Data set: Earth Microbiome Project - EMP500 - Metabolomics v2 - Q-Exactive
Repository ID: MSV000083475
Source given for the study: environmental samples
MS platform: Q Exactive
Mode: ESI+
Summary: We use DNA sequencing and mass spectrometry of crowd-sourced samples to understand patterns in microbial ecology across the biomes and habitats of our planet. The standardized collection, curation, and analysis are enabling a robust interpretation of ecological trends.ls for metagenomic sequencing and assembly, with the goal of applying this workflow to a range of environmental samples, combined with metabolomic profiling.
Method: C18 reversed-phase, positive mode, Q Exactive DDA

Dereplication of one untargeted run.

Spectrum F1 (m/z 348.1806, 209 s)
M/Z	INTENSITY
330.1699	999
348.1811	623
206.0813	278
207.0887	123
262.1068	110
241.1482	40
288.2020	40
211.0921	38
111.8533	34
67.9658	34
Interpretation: Ion formula C19H26NO5+; adduct and structure open.
Peaks:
206.0813 C11H12NO3+ (C8H14O2 lost)
207.0887 C11H13NO3+•
262.1068 C14H16NO4+ (C5H10O lost)
330.1699 C19H24NO4+ (H2O lost)
348.1811 C19H26NO5+ precursor

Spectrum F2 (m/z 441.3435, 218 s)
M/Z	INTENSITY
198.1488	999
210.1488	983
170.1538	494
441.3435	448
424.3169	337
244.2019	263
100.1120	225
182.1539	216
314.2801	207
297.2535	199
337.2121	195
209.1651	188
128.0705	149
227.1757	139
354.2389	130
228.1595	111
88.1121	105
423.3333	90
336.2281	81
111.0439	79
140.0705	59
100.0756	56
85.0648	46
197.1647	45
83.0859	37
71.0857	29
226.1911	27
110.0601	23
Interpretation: Likely formula C23H44N4O4 ([M+H]+, ion C23H45N4O4+).
Peaks:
85.0648 C5H9O+
88.1121 C5H14N+
100.0756 C5H10NO+
100.1120 C6H14N+
111.0439 C6H7O2+
128.0705 C6H10NO2+
140.0705 C7H10NO2+
170.1538 C10H20NO+
182.1539 C11H20NO+
197.1647 C11H21N2O+
198.1488 C11H20NO2+
209.1651 C12H21N2O+
210.1488 C12H20NO2+
227.1757 C12H23N2O2+
228.1595 C12H22NO3+
244.2019 C12H26N3O2+ (C11H19NO2 lost)
297.2535 C17H33N2O2+ (C6H12N2O2 lost)
314.2801 C17H36N3O2+ (C6H9NO2 lost)
354.2389 C18H32N3O4+ (C5H13N lost)
423.3333 C23H43N4O3+ (H2O lost)
424.3169 C23H42N3O4+ (NH3 lost)
441.3435 C23H45N4O4+ precursor

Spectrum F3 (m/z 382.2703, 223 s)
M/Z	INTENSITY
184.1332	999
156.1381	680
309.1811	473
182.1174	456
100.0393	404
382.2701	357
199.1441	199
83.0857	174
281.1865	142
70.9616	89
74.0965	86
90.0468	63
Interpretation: Best ion formula, uncertain: C20H36N3O4+.
Peaks:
74.0965 C4H12N+
83.0857 C6H11+
100.0393 C4H6NO2+
156.1381 C9H18NO+
182.1174 C10H16NO2+
184.1332 C10H18NO2+ (C10H18N2O2 lost)
199.1441 C10H19N2O2+ (C10H17NO2 lost)
281.1865 C15H25N2O3+ (C5H11NO lost)
309.1811 C16H25N2O4+ (C4H11N lost)
382.2701 C20H36N3O4+ precursor
